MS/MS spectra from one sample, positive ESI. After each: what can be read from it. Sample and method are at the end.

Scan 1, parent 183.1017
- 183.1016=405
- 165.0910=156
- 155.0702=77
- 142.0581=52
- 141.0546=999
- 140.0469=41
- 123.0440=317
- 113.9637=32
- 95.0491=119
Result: Ion formula C10H15O3+; adduct and structure open. RT = 1.3 min.
Assigned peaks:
95.0491: C6H7O+ (C4H8O2 lost)
123.0440: C7H7O2+ (C3H8O lost)
141.0546: C7H9O3+ (C3H6 lost)
155.0702: C8H11O3+ (C2H4 lost)
165.0910: C10H13O2+ (H2O lost)
183.1016: precursor

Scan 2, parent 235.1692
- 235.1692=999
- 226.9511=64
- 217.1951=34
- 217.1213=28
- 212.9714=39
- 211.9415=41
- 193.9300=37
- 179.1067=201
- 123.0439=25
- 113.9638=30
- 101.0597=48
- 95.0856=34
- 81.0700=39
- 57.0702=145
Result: Ion formula C15H23O2+; adduct and structure open. RT = 1.7 min.
Assigned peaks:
57.0702: C4H9+
81.0700: C6H9+
95.0856: C7H11+
101.0597: C5H9O2+
123.0439: C7H7O2+
179.1067: C11H15O2+ (C4H8 lost)
235.1692: precursor

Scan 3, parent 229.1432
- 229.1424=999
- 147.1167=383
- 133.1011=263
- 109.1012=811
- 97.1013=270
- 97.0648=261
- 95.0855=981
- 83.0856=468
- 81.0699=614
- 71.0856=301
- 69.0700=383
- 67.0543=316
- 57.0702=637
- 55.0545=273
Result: C12H21O4+; most likely C12H20O4 as [M+H]+. No structure assigned. RT = 1.7 min.
Assigned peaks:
55.0545: C4H7+
57.0702: C4H9+
67.0543: C5H7+
69.0700: C5H9+
71.0856: C5H11+
81.0699: C6H9+
83.0856: C6H11+
95.0855: C7H11+
97.0648: C6H9O+
97.1013: C7H13+
109.1012: C8H13+
133.1011: C10H13+ (C2H8O4 lost)
147.1167: C11H15+ (CH6O4 lost)
229.1424: precursor

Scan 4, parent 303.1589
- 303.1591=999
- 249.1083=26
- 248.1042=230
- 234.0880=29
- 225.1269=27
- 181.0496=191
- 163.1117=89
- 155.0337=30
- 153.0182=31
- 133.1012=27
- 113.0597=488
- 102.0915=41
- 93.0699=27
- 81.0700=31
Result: Ion formula C18H23O4+; adduct and structure open. RT = 2.3 min.
Assigned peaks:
81.0700: C6H9+
93.0699: C7H9+
113.0597: C6H9O2+
133.1012: C10H13+
153.0182: C7H5O4+
155.0337: C7H7O4+
163.1117: C11H15O+
181.0496: C9H9O4+
225.1269: C16H17O+ (C2H6O3 lost)
248.1042: C14H16O4+•
303.1591: precursor

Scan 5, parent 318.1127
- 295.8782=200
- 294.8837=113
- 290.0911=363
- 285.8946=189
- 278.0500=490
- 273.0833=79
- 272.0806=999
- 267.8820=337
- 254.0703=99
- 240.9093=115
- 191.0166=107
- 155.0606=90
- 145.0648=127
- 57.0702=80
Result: No annotation. RT = 1.7 min

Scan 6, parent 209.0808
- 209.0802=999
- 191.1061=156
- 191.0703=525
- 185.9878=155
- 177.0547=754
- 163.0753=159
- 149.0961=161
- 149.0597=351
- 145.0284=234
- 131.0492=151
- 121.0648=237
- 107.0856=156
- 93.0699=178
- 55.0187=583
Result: Ion formula C11H13O4+; adduct and structure open. RT = 1.5 min.
Assigned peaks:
55.0187: C3H3O+
93.0699: C7H9+
107.0856: C8H11+
121.0648: C8H9O+ (C3H4O3 lost)
131.0492: C9H7O+ (C2H6O3 lost)
145.0284: C9H5O2+ (C2H8O2 lost)
149.0597: C9H9O2+ (C2H4O2 lost)
163.0753: C10H11O2+ (CH2O2 lost)
177.0547: C10H9O3+ (CH4O lost)
191.0703: C11H11O3+ (H2O lost)
209.0802: precursor
Candidates, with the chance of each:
0.30 Sinapaldehyde, COc1cc(C=CC=O)cc(OC)c1O as [M+H]+
0.06 Genipin, COC(=O)C1=COC(O)C2C(CO)=CCC12 as [M+H-H2O]+
0.64 none of these

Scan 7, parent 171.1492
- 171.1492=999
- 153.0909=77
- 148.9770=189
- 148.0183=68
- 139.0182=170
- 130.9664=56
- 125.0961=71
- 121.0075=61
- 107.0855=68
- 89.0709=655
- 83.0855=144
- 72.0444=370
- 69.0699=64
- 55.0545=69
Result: C9H19N2O+; most likely C9H18N2O as [M+H]+. No structure assigned. RT = 2.3 min.
Assigned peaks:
55.0545: C4H7+
69.0699: C5H9+
72.0444: C3H6NO+ (C6H13N lost)
83.0855: C6H11+ (C3H8N2O lost)
89.0709: C3H9N2O+ (C6H10 lost)
107.0855: C8H11+ (CH8N2O lost)
125.0961: C8H13O+ (CH6N2 lost)
171.1492: precursor

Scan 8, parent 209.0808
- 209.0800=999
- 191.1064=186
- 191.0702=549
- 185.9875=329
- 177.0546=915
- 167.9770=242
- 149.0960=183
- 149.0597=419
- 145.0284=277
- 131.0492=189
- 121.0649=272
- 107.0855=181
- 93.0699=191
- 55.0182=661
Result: Ion formula C11H13O4+; adduct and structure open. May be an in-source fragment. RT = 2.2 min.
Assigned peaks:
55.0182: C3H3O+
93.0699: C7H9+
107.0855: C8H11+
121.0649: C8H9O+ (C3H4O3 lost)
131.0492: C9H7O+ (C2H6O3 lost)
145.0284: C9H5O2+ (C2H8O2 lost)
149.0597: C9H9O2+ (C2H4O2 lost)
177.0546: C10H9O3+ (CH4O lost)
191.0702: C11H11O3+ (H2O lost)
209.0800: precursor

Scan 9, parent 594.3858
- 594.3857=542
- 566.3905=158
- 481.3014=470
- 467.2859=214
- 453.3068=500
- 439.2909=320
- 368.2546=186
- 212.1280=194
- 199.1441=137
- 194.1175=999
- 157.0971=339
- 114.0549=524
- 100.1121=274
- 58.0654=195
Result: Ion formula C30H52N5O7+; adduct and structure open. Likely class: Peptidomimetics. RT = 0.9 min.
Assigned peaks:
58.0654: C3H8N+
100.1121: C6H14N+
114.0549: C5H8NO2+
157.0971: C7H13N2O2+
194.1175: C11H16NO2+
199.1441: C10H19N2O2+
212.1280: C11H18NO3+
368.2546: C19H34N3O4+
439.2909: C22H39N4O5+
453.3068: C23H41N4O5+
467.2859: C23H39N4O6+
481.3014: C24H41N4O6+
566.3905: C29H52N5O6+ (CO lost)
594.3857: precursor

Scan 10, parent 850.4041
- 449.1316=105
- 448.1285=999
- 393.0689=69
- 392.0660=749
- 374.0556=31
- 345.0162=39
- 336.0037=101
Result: Not annotated. RT = 0.8 min

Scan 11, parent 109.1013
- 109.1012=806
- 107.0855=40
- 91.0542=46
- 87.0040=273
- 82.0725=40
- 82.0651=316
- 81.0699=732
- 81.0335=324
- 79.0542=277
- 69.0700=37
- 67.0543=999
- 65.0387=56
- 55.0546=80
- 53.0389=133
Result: Ion formula C8H13+; adduct and structure open. RT = 1.7 min.
Assigned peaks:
53.0389: C4H5+ (C4H8 lost)
55.0546: C4H7+ (C4H6 lost)
65.0387: C5H5+ (C3H8 lost)
67.0543: C5H7+ (C3H6 lost)
79.0542: C6H7+ (C2H6 lost)
81.0699: C6H9+ (C2H4 lost)
109.1012: precursor

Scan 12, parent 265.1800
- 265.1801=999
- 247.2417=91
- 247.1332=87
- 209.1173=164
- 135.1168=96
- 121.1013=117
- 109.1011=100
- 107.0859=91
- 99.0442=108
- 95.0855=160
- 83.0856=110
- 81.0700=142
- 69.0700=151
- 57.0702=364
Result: Ion formula C16H25O3+; adduct and structure open. RT = 1.5 min.
Assigned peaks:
57.0702: C4H9+
69.0700: C5H9+
81.0700: C6H9+
83.0856: C6H11+
95.0855: C7H11+
99.0442: C5H7O2+
107.0859: C8H11+
109.1011: C8H13+
135.1168: C10H15+
209.1173: C12H17O3+ (C4H8 lost)
265.1801: precursor

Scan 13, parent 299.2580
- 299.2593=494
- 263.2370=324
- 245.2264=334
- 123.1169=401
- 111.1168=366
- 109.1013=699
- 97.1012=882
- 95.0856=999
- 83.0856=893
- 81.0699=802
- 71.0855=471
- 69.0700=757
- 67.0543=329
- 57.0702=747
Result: Ion formula C18H35O3+; adduct and structure open. Likely class: Fatty Acyls. RT = 1.5 min.
Assigned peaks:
57.0702: C4H9+
67.0543: C5H7+
69.0700: C5H9+
71.0855: C5H11+
81.0699: C6H9+
83.0856: C6H11+
95.0856: C7H11+
97.1012: C7H13+
109.1013: C8H13+
111.1168: C8H15+
123.1169: C9H15+
245.2264: C18H29+ (3 H2O lost)
263.2370: C18H31O+ (2 H2O lost)
299.2593: precursor

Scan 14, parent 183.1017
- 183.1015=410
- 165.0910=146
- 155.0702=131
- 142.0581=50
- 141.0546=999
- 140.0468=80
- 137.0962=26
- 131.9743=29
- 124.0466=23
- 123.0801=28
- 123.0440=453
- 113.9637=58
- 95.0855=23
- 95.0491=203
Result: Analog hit: 2-Methyl-5-(prop-1-en-2-yl)cyclohex-3-enone | C=C(C)C1C=CC(C)C(=O)C1 | [M+H]+ | delta +31.9898 | +O2. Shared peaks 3, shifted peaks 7. Likely C10H14O3, observed as [M+H]+. Reads as two more oxygens. Treat the relationship as a lead only. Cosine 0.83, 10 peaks. RT = 1.6 min.
Assigned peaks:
95.0491: C6H7O+ (C4H8O2 lost)
95.0855: C7H11+ (C3H4O3 lost)
123.0440: C7H7O2+ (C3H8O lost)
123.0801: C8H11O+ (C2H4O2 lost)
141.0546: C7H9O3+ (C3H6 lost)
155.0702: C8H11O3+ (C2H4 lost)
165.0910: C10H13O2+ (H2O lost)
183.1015: precursor

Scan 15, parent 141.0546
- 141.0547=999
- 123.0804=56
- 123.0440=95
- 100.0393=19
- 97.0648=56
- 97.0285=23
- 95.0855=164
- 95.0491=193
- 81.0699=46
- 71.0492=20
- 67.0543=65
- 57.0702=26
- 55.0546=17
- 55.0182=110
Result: Ion formula C7H9O3+; adduct and structure open. RT = 0.9 min.
Assigned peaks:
55.0182: C3H3O+ (C4H6O2 lost)
55.0546: C4H7+ (C3H2O3 lost)
57.0702: C4H9+ (C3O3 lost)
67.0543: C5H7+ (C2H2O3 lost)
71.0492: C4H7O+ (C3H2O2 lost)
95.0491: C6H7O+ (CH2O2 lost)
97.0285: C5H5O2+ (C2H4O lost)
97.0648: C6H9O+ (CO2 lost)
123.0440: C7H7O2+ (H2O lost)
141.0547: precursor

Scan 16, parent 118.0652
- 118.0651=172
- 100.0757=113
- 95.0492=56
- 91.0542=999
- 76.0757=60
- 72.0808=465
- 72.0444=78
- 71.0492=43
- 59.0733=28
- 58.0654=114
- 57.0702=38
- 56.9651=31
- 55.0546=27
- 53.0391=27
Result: Ion formula C8H8N+; adduct and structure open. RT = 2.2 min.
Assigned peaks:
91.0542: C7H7+ (HCN lost)
118.0651: precursor

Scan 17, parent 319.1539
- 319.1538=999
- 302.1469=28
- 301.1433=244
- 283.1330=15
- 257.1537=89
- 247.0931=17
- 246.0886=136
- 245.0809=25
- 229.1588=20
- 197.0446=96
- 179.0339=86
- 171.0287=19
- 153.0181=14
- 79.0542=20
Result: C18H23O5+; most likely C18H22O5 as [M+H]+. No structure assigned. RT = 1.0 min.
Assigned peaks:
79.0542: C6H7+
153.0181: C7H5O4+
171.0287: C7H7O5+
179.0339: C9H7O4+
197.0446: C9H9O5+
229.1588: C16H21O+ (C2H2O4 lost)
245.0809: C14H13O4+ (C4H10O lost)
246.0886: C14H14O4+•
257.1537: C17H21O2+ (CH2O3 lost)
283.1330: C18H19O3+ (2 H2O lost)
301.1433: C18H21O4+ (H2O lost)
319.1538: precursor

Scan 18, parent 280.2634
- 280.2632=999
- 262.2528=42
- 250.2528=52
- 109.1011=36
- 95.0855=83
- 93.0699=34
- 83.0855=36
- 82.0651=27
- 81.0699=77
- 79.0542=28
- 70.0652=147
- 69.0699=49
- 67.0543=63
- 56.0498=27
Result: Ion formula C18H34NO+; adduct and structure open. RT = 0.9 min.
Assigned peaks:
56.0498: C3H6N+
67.0543: C5H7+
69.0699: C5H9+
70.0652: C4H8N+
79.0542: C6H7+
81.0699: C6H9+
82.0651: C5H8N+
83.0855: C6H11+
93.0699: C7H9+
95.0855: C7H11+
109.1011: C8H13+
250.2528: C17H32N+ (CH2O lost)
262.2528: C18H32N+ (H2O lost)
280.2632: precursor

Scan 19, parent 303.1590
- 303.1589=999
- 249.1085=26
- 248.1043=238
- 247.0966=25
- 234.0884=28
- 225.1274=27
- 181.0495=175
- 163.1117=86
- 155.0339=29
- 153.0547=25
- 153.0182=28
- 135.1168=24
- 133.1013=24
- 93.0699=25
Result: Ion formula C18H23O4+; adduct and structure open. RT = 1.0 min.
Assigned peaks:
93.0699: C7H9+
133.1013: C10H13+
135.1168: C10H15+
153.0182: C7H5O4+
153.0547: C8H9O3+
155.0339: C7H7O4+
163.1117: C11H15O+
181.0495: C9H9O4+
225.1274: C16H17O+ (C2H6O3 lost)
234.0884: C13H14O4+•
247.0966: C14H15O4+ (C4H8 lost)
248.1043: C14H16O4+•
303.1589: precursor

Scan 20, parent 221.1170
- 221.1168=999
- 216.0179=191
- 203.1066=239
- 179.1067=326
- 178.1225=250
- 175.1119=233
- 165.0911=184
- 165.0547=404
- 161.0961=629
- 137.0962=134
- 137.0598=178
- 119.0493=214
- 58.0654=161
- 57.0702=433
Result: Ion formula C13H17O3+; adduct and structure open. RT = 2.0 min.
Assigned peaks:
57.0702: C4H9+
119.0493: C8H7O+
137.0598: C8H9O2+ (C5H8O lost)
137.0962: C9H13O+ (C4H4O2 lost)
161.0961: C11H13O+ (C2H4O2 lost)
165.0547: C9H9O3+ (C4H8 lost)
165.0911: C10H13O2+ (C3H4O lost)
175.1119: C12H15O+ (CH2O2 lost)
179.1067: C11H15O2+ (C2H2O lost)
203.1066: C13H15O2+ (H2O lost)
221.1168: precursor

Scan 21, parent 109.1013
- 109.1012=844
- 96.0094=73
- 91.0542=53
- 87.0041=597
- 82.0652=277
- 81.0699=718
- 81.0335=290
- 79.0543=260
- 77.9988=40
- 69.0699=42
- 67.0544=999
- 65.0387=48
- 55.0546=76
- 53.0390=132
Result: Ion formula C8H13+; adduct and structure open. RT = 2.1 min.
Assigned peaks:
53.0390: C4H5+ (C4H8 lost)
55.0546: C4H7+ (C4H6 lost)
65.0387: C5H5+ (C3H8 lost)
67.0544: C5H7+ (C3H6 lost)
69.0699: C5H9+ (C3H4 lost)
79.0543: C6H7+ (C2H6 lost)
81.0699: C6H9+ (C2H4 lost)
109.1012: precursor

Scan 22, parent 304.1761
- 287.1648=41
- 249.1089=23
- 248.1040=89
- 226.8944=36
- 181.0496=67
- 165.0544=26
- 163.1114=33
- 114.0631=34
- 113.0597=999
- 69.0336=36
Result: C14H26NO6+; most likely C14H22O6 as [M+NH4]+. No structure assigned. Likely class: Carboxylic acids and derivatives. RT = 2.1 min.
Assigned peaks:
113.0597: C6H9O2+
Candidates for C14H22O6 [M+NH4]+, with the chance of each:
0.61 C=C(C)C(=O)OCCOCCOCCOC(=O)C(=C)C
0.39 none of these

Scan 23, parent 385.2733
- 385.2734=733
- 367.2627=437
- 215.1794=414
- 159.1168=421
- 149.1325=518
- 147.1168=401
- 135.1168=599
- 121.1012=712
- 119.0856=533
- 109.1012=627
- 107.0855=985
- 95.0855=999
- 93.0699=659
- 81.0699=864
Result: Ion formula C25H37O3+; adduct and structure open. RT = 0.9 min.
Assigned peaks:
81.0699: C6H9+
93.0699: C7H9+
95.0855: C7H11+
107.0855: C8H11+
109.1012: C8H13+
119.0856: C9H11+
135.1168: C10H15+
147.1168: C11H15+
149.1325: C11H17+
159.1168: C12H15+
215.1794: C16H23+
367.2627: C25H35O2+ (H2O lost)
385.2734: precursor

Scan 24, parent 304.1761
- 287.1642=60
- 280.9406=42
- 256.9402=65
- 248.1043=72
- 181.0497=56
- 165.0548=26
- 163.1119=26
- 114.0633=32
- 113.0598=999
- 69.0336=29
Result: C14H26NO6+; most likely C14H22O6 as [M+NH4]+. No structure assigned. Likely class: Carboxylic acids and derivatives. RT = 1.3 min.
Assigned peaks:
113.0598: C6H9O2+
Candidates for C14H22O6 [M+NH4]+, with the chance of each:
0.62 C=C(C)C(=O)OCCOCCOCCOC(=O)C(=C)C
0.38 none of these

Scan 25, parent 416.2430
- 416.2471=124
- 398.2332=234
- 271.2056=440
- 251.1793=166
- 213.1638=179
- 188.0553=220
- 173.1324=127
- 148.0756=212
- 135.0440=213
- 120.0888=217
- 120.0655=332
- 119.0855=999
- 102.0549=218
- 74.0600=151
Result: C24H34NO5+; most likely C24H33NO5 as [M+H]+. No structure assigned. RT = 0.8 min.
Assigned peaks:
74.0600: C3H8NO+
102.0549: C4H8NO2+
119.0855: C9H11+
120.0655: C4H10NO3+
135.0440: C8H7O2+
148.0756: C9H10NO+
173.1324: C13H17+
188.0553: C7H10NO5+
213.1638: C16H21+
251.1793: C19H23+
271.2056: C19H27O+
398.2332: C24H32NO4+ (H2O lost)
416.2471: precursor

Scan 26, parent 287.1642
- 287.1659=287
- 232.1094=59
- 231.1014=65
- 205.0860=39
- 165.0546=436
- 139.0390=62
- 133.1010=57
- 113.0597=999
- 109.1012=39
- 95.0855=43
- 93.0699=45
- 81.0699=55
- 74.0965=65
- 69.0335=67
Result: Ion formula C18H23O3+; adduct and structure open. RT = 1.4 min.
Assigned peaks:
69.0335: C4H5O+
81.0699: C6H9+
93.0699: C7H9+
95.0855: C7H11+
113.0597: C6H9O2+
133.1010: C10H13+
139.0390: C7H7O3+
165.0546: C9H9O3+
231.1014: C14H15O3+ (C4H8 lost)
287.1659: precursor
Candidates, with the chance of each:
0.07 COc1cc(C2C(C)C=CC3CC=CCC32)oc(=O)c1C as [M+H]+ (in silico)
0.05 prosolanapyrone II, CC=CC=CCCCCC=Cc1cc(OC)c(CO)c(=O)o1 as [M+H-H2O]+
0.88 none of these

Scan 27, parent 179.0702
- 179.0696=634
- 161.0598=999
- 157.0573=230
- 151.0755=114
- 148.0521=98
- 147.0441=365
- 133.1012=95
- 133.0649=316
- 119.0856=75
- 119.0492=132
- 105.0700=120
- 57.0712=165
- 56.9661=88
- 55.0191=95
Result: C10H11O3+; most likely C10H10O3 as [M+H]+. No structure assigned. RT = 1.1 min.
Assigned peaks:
105.0700: C8H9+ (C2H2O3 lost)
119.0492: C8H7O+ (C2H4O2 lost)
133.0649: C9H9O+ (CH2O2 lost)
147.0441: C9H7O2+ (CH4O lost)
151.0755: C9H11O2+ (CO lost)
161.0598: C10H9O2+ (H2O lost)
179.0696: precursor

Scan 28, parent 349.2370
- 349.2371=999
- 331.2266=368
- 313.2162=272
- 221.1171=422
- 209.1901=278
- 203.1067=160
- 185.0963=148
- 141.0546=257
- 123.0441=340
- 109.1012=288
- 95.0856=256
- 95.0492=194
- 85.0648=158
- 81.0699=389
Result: Ion formula C21H33O4+; adduct and structure open. Likely class: Prenol lipids. RT = 0.9 min.
Assigned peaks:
81.0699: C6H9+
85.0648: C5H9O+
95.0492: C6H7O+
95.0856: C7H11+
109.1012: C8H13+
123.0441: C7H7O2+
141.0546: C7H9O3+
185.0963: C13H13O+
203.1067: C13H15O2+
209.1901: C14H25O+
221.1171: C13H17O3+
313.2162: C21H29O2+ (2 H2O lost)
331.2266: C21H31O3+ (H2O lost)
349.2371: precursor

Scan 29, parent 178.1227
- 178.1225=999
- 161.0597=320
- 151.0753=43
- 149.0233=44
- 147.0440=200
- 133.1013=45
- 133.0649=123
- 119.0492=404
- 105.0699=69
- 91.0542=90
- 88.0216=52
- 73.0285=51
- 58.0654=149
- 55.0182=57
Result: Ion formula C11H16NO+; adduct and structure open. RT = 2.6 min.
Assigned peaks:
55.0182: C3H3O+
58.0654: C3H8N+
91.0542: C7H7+ (C4H9NO lost)
105.0699: C8H9+ (C3H7NO lost)
119.0492: C8H7O+ (C3H9N lost)
133.0649: C9H9O+ (C2H7N lost)
133.1013: C10H13+ (CH3NO lost)
178.1225: precursor
Candidates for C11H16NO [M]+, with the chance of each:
0.33 trimethyl(phenacyl)azanium, C[N+](C)(C)CC(=O)c1ccccc1
0.67 none of these

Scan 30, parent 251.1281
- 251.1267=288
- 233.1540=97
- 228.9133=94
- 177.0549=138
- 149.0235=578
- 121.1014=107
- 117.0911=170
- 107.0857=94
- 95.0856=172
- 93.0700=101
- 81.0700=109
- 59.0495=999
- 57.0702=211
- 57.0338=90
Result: C14H19O4+; most likely C14H18O4 as [M+H]+. No structure assigned. RT = 1.5 min.
Assigned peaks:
57.0338: C3H5O+
57.0702: C4H9+
59.0495: C3H7O+
81.0700: C6H9+
93.0700: C7H9+
95.0856: C7H11+
107.0857: C8H11+
117.0911: C6H13O2+
149.0235: C8H5O3+
177.0549: C10H9O3+ (C4H10O lost)
251.1267: precursor

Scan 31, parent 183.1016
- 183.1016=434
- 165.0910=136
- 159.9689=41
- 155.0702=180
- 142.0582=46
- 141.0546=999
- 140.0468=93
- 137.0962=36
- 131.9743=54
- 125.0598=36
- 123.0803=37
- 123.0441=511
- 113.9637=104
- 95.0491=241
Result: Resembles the [M+H]+ spectrum of 2-Methyl-5-(prop-1-en-2-yl)cyclohex-3-enone (C=C(C)C1C=CC(C)C(=O)C1, m/z 151.1117); the precursor differs by +O2. (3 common, 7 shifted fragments) Likely C10H14O3, observed as [M+H]+. Treat the relationship as a lead only. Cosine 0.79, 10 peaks. RT = 2.1 min.
Assigned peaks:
95.0491: C6H7O+ (C4H8O2 lost)
123.0441: C7H7O2+ (C3H8O lost)
123.0803: C8H11O+ (C2H4O2 lost)
125.0598: C7H9O2+ (C3H6O lost)
141.0546: C7H9O3+ (C3H6 lost)
155.0702: C8H11O3+ (C2H4 lost)
165.0910: C10H13O2+ (H2O lost)
183.1016: precursor

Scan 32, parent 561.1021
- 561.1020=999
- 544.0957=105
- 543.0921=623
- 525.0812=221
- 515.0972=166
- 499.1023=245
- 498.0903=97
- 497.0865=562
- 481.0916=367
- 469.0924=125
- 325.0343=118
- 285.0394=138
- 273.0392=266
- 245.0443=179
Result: Ion formula C29H21O12+; adduct and structure open. RT = 0.9 min.
Assigned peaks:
245.0443: C13H9O5+
273.0392: C14H9O6+
285.0394: C15H9O6+
325.0343: C17H9O7+
469.0924: C27H17O8+ (C2H4O4 lost)
481.0916: C28H17O8+ (CH4O4 lost)
497.0865: C28H17O9+ (CH2O2 + H2O lost)
499.1023: C28H19O9+ (CH2O3 lost)
515.0972: C28H19O10+ (CH2O2 lost)
525.0812: C29H17O10+ (2 H2O lost)
543.0921: C29H19O11+ (H2O lost)
561.1020: precursor

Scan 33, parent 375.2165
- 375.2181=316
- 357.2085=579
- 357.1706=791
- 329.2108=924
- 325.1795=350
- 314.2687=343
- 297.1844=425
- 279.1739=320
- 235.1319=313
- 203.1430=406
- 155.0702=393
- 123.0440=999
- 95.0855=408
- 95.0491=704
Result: C22H31O5+; most likely C22H30O5 as [M+H]+. No structure assigned. Likely class: Prenol lipids. RT = 0.8 min.
Assigned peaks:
95.0491: C6H7O+
95.0855: C7H11+
123.0440: C7H7O2+
155.0702: C8H11O3+
203.1430: C14H19O+
279.1739: C20H23O+ (C2H8O4 lost)
297.1844: C20H25O2+ (C2H6O3 lost)
325.1795: C21H25O3+ (CH6O2 lost)
329.2108: C21H29O3+ (CH2O2 lost)
375.2181: precursor

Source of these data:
Acquired on: Q Exactive
This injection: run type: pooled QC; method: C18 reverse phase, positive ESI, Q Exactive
Project: Chemical and Genetic Fungal Diversity
Tags: LCMS, ALTERNARIA
Repository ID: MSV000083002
